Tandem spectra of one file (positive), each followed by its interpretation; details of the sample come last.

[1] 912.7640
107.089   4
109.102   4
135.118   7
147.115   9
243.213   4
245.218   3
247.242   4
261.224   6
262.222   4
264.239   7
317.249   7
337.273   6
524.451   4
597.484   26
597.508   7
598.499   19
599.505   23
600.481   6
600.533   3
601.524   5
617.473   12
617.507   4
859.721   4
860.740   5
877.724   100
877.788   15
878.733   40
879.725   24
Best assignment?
The ion is C57H102NO7+. Class: Glycerolipids. Confidence 0.99. Observed at 6.6 min. Collision energy 20.

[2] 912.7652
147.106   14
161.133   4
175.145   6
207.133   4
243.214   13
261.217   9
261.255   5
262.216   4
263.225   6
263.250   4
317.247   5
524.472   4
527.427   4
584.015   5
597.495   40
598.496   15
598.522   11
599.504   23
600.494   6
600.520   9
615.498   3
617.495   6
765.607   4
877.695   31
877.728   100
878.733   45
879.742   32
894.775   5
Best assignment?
The ion is C57H102NO7+. Class: Glycerolipids. Confidence 0.99. Observed at 6.6 min. Collision energy 20.

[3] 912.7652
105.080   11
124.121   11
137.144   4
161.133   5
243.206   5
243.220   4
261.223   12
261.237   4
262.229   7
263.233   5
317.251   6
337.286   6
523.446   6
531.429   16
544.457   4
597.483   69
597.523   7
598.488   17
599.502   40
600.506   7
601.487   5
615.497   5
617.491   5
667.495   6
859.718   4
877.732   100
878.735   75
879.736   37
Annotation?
The ion is C57H102NO7+. Class: Glycerolipids. Confidence 0.99. Observed at 6.6 min. Collision energy 20.

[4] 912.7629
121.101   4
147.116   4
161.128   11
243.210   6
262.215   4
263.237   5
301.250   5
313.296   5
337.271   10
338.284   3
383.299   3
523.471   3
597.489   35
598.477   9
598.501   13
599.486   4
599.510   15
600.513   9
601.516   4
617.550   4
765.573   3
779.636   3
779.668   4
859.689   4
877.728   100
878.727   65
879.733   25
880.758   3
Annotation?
The ion is C57H102NO7+. Class: Glycerolipids. Confidence 0.99. Observed at 6.7 min. Collision energy 20.

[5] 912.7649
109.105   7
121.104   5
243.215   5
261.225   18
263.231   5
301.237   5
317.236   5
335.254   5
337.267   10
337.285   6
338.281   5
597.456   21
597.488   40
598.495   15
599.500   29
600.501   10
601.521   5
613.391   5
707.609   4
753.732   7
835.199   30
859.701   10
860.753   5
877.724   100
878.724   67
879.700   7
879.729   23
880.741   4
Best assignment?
The ion is C57H102NO7+. Class: Glycerolipids. Confidence 0.94. Observed at 6.7 min. Collision energy 20.

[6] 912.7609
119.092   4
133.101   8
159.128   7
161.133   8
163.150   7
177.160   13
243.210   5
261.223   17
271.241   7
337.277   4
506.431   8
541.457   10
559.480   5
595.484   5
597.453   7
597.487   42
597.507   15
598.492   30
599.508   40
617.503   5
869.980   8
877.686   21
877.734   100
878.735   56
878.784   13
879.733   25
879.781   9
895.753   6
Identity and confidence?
The ion is C57H102NO7+. Class: Glycerolipids. Confidence 0.99. Observed at 6.7 min. Collision energy 20.

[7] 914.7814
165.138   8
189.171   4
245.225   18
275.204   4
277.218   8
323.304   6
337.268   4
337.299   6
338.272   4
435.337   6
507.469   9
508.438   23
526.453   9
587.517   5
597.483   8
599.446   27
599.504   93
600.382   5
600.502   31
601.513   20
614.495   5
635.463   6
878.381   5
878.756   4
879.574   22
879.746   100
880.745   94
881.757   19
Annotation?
The ion is C57H104NO7+. Class: Glycerolipids. Confidence 1.00. Observed at 6.7 min. Collision energy 20.

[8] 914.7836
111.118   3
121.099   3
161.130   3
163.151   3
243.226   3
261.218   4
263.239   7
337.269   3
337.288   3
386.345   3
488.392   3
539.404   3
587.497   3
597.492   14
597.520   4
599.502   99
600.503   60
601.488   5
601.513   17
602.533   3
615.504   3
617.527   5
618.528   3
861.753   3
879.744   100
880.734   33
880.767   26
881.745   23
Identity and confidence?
The ion is C57H104NO7+. Class: Glycerolipids. Confidence 1.00. Observed at 6.8 min. Collision energy 20.

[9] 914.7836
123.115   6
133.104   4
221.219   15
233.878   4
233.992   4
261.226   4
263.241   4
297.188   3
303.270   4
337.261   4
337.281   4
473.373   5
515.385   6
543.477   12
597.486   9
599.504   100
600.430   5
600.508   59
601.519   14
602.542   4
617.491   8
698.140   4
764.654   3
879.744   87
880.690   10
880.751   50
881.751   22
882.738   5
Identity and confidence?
The ion is C57H104NO7+. Class: Glycerolipids. Confidence 1.00. Observed at 6.8 min. Collision energy 20.

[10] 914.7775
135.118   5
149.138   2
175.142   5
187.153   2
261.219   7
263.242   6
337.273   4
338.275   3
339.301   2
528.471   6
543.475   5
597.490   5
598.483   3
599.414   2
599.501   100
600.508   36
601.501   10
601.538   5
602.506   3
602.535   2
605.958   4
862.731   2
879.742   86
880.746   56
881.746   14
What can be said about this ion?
The ion is C57H104NO7+. Class: Glycerolipids. Confidence 1.00. Observed at 6.8 min. Collision energy 20.

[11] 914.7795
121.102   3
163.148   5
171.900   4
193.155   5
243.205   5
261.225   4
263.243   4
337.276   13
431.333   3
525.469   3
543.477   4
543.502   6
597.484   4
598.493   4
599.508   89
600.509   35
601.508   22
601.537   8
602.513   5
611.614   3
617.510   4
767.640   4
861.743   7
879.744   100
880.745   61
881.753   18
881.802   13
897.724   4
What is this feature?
The ion is C57H104NO7+. Class: Glycerolipids. Confidence 0.95. Observed at 6.8 min. Collision energy 20.

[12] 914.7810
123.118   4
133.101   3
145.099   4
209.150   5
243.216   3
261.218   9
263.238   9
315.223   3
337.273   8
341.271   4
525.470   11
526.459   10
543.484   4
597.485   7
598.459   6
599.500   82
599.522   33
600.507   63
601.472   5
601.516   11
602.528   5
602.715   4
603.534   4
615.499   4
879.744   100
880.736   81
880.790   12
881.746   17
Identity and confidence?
The ion is C57H104NO7+. Class: Glycerolipids. Confidence 1.00. Observed at 6.8 min. Collision energy 20.

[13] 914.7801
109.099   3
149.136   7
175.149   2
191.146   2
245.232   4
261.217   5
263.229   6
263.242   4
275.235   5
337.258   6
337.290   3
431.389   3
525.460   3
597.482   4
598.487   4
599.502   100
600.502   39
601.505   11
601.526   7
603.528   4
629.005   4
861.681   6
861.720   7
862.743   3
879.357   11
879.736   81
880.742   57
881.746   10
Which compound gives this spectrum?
The ion is C57H104NO7+. Class: Glycerolipids. Confidence 1.00. Observed at 6.8 min. Collision energy 20.

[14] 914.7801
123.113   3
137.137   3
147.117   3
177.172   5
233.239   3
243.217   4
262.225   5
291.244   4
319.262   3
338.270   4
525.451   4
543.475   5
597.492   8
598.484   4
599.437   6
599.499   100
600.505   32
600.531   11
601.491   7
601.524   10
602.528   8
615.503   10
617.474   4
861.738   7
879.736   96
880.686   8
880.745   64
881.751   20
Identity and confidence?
The ion is C57H104NO7+. Class: Glycerolipids. Confidence 1.00. Observed at 6.8 min. Collision energy 20.

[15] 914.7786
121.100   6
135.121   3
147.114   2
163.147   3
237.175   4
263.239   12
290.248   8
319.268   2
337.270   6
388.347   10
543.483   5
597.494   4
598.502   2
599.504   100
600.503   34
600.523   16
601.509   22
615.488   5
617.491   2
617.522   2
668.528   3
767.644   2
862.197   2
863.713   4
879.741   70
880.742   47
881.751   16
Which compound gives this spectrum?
The ion is C57H104NO7+. Class: Glycerolipids. Confidence 1.00. Observed at 6.8 min. Collision energy 20.

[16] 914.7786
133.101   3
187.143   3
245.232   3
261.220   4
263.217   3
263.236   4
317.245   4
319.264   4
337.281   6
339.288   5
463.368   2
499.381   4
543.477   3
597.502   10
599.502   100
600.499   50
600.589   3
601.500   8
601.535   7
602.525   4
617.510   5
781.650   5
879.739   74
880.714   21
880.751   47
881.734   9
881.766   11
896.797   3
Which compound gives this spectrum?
The ion is C57H104NO7+. Class: Glycerolipids. Confidence 1.00. Observed at 6.8 min. Collision energy 20.

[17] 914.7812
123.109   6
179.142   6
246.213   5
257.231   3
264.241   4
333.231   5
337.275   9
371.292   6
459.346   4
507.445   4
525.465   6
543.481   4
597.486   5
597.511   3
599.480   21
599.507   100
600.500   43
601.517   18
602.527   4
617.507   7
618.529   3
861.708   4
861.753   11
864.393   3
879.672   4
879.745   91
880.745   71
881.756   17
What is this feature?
The ion is C57H104NO7+. Class: Glycerolipids. Confidence 1.00. Observed at 6.8 min. Collision energy 20.

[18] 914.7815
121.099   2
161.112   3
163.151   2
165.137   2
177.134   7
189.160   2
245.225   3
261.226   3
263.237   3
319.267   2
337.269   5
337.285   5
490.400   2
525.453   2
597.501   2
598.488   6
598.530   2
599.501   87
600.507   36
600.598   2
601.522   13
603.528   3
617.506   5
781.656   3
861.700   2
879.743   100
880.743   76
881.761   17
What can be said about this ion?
The ion is C57H104NO7+. Class: Glycerolipids. Confidence 1.00. Observed at 6.8 min. Collision energy 20.

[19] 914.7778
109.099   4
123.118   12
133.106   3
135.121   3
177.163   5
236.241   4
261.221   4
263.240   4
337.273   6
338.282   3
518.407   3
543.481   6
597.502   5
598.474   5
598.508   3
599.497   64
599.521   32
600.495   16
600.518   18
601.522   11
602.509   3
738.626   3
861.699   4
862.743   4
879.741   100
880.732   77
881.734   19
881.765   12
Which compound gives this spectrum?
The ion is C57H104NO7+. Class: Glycerolipids. Confidence 1.00. Observed at 6.9 min. Collision energy 20.

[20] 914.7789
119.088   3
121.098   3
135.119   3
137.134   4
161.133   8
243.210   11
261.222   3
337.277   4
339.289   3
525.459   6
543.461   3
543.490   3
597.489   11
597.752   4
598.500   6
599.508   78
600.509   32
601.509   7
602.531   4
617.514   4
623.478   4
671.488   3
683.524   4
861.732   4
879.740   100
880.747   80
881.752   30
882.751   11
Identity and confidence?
The ion is C57H104NO7+. Class: Glycerolipids. Confidence 1.00. Observed at 6.9 min. Collision energy 20.

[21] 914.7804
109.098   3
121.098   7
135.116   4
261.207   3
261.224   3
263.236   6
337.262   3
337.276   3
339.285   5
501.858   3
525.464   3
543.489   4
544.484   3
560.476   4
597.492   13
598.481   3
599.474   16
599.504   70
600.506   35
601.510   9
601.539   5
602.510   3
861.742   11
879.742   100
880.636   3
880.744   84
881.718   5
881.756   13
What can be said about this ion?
The ion is C57H104NO7+. Class: Glycerolipids. Confidence 1.00. Observed at 6.9 min. Collision energy 20.

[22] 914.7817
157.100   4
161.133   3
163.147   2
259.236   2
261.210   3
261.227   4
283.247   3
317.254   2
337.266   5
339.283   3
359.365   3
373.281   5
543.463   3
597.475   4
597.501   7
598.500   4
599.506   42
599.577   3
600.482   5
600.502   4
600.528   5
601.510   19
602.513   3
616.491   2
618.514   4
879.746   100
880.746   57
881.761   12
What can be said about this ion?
The ion is C57H104NO7+. Class: Glycerolipids. Confidence 1.00. Observed at 6.9 min. Collision energy 20.

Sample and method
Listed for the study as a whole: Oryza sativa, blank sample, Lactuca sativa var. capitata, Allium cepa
Acquired on: Waters Xevo G2 Q-Tof
Sample metadata: organism: Sesamum indicum; tissue: seed
Data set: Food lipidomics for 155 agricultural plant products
